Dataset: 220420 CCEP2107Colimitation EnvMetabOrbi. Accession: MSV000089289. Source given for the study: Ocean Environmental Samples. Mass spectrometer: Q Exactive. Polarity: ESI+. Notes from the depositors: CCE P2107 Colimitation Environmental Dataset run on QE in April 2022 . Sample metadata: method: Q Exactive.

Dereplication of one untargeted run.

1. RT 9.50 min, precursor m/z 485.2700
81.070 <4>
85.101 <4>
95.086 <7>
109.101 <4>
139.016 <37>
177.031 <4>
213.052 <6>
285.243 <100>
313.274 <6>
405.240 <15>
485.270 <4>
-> No confident match or formula.

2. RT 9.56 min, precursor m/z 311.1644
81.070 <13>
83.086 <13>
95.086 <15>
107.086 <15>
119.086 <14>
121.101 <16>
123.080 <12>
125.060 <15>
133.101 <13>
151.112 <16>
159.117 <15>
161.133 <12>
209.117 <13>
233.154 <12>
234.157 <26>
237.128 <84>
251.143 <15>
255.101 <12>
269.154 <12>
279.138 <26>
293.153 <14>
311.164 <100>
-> The ion is C20H23O3+. Estimated probability 0.99.
Peaks:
81.070: C6H9+
83.086: C6H11+
95.086: C7H11+
107.086: C8H11+
119.086: C9H11+
121.101: C9H13+
123.080: C8H11O+
125.060: C7H9O2+
133.101: C10H13+
151.112: C10H15O+
159.117: C12H15+
161.133: C12H17+
209.117: C12H17O3+
237.128: C17H17O+ (C3H6O2 lost)
251.143: C18H19O+ (C2H4O2 lost)
255.101: C16H15O3+ (C4H8 lost)
269.154: C18H21O2+ (C2H2O lost)
279.138: C19H19O2+ (CH4O lost)
293.153: C20H21O2+ (H2O lost)
311.164: C20H23O3+ precursor

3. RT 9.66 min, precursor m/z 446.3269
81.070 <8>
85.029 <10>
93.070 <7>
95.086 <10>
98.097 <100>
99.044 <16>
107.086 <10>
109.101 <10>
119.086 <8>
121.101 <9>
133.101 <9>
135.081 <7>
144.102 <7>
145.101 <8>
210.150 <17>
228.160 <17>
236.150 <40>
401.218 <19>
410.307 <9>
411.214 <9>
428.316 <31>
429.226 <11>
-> The ion is C27H44NO4+. Estimated probability 0.99.
Peaks:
81.070: C6H9+
85.029: C4H5O2+
93.070: C7H9+
95.086: C7H11+
98.097: C6H12N+
99.044: C5H7O2+
107.086: C8H11+
109.101: C8H13+
119.086: C9H11+
121.101: C9H13+
133.101: C10H13+
135.081: C9H11O+
144.102: C7H14NO2+
145.101: C11H13+
210.150: C12H20NO2+
228.160: C12H22NO3+
410.307: C27H40NO2+ (2 H2O lost)
428.316: C27H42NO3+ (H2O lost)

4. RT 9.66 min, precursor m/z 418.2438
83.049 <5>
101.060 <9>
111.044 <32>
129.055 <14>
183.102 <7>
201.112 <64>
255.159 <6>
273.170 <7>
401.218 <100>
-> The ion is C20H36NO8+. Likely class: Carboxylic acids and derivatives. Estimated probability 1.00.
Peaks:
83.049: C5H7O+
101.060: C5H9O2+
111.044: C6H7O2+
129.055: C6H9O3+
183.102: C10H15O3+
201.112: C10H17O4+
255.159: C14H23O4+
273.170: C14H25O5+
401.218: C20H33O8+ (NH3 lost)

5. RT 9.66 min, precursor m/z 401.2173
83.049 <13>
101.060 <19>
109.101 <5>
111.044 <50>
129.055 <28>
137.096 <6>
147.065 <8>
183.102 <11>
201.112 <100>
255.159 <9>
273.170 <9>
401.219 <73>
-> The ion is C20H33O8+. Estimated probability 0.99.
Peaks:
83.049: C5H7O+
101.060: C5H9O2+
109.101: C8H13+
111.044: C6H7O2+
129.055: C6H9O3+
137.096: C9H13O+
147.065: C6H11O4+
183.102: C10H15O3+
201.112: C10H17O4+
255.159: C14H23O4+
273.170: C14H25O5+
401.219: C20H33O8+ precursor

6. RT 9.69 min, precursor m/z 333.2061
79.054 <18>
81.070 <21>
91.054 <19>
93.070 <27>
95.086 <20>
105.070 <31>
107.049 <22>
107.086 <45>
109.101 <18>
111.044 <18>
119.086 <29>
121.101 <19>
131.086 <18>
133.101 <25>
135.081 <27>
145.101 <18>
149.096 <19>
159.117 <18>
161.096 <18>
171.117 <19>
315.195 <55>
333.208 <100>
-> The ion is C20H29O4+. Estimated probability 1.00.
Peaks:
79.054: C6H7+
81.070: C6H9+
91.054: C7H7+
93.070: C7H9+
95.086: C7H11+
105.070: C8H9+
107.049: C7H7O+
107.086: C8H11+
109.101: C8H13+
111.044: C6H7O2+
119.086: C9H11+
121.101: C9H13+
131.086: C10H11+
133.101: C10H13+
135.081: C9H11O+
145.101: C11H13+
149.096: C10H13O+
159.117: C12H15+
161.096: C11H13O+
171.117: C13H15+
315.195: C20H27O3+ (H2O lost)
333.208: C20H29O4+ precursor

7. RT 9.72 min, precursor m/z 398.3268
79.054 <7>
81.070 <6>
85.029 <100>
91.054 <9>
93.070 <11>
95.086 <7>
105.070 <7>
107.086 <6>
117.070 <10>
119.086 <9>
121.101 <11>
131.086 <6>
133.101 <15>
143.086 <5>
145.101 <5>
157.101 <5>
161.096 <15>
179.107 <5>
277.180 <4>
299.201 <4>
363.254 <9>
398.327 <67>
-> [M+H]+ of CAR 16:1, C23H43NO4 (rule-based lipid annotation).
Peaks:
79.054: C6H7+
81.070: C6H9+
85.029: C4H5O2+
91.054: C7H7+
93.070: C7H9+
95.086: C7H11+
105.070: C8H9+
107.086: C8H11+
117.070: C9H9+
119.086: C9H11+
121.101: C9H13+
131.086: C10H11+
133.101: C10H13+
143.086: C11H11+
145.101: C11H13+
157.101: C12H13+
161.096: C11H13O+
179.107: C11H15O2+
398.327: C23H44NO4+ precursor

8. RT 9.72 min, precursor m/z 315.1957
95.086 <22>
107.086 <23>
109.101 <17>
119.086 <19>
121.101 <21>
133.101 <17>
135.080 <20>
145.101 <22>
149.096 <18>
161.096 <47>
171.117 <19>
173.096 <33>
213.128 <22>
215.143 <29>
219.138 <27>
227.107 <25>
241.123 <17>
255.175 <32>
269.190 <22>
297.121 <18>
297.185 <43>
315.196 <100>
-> The ion is C20H27O3+. Estimated probability 1.00.
Peaks:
95.086: C7H11+
107.086: C8H11+
109.101: C8H13+
119.086: C9H11+
121.101: C9H13+
133.101: C10H13+
135.080: C9H11O+
145.101: C11H13+
149.096: C10H13O+
161.096: C11H13O+
171.117: C13H15+
173.096: C12H13O+
213.128: C15H17O+
215.143: C15H19O+
219.138: C14H19O2+ (C6H8O lost)
227.107: C15H15O2+ (C5H12O lost)
241.123: C16H17O2+ (C4H10O lost)
255.175: C18H23O+ (C2H4O2 lost)
269.190: C19H25O+ (CH2O2 lost)
297.185: C20H25O2+ (H2O lost)
315.196: C20H27O3+ precursor
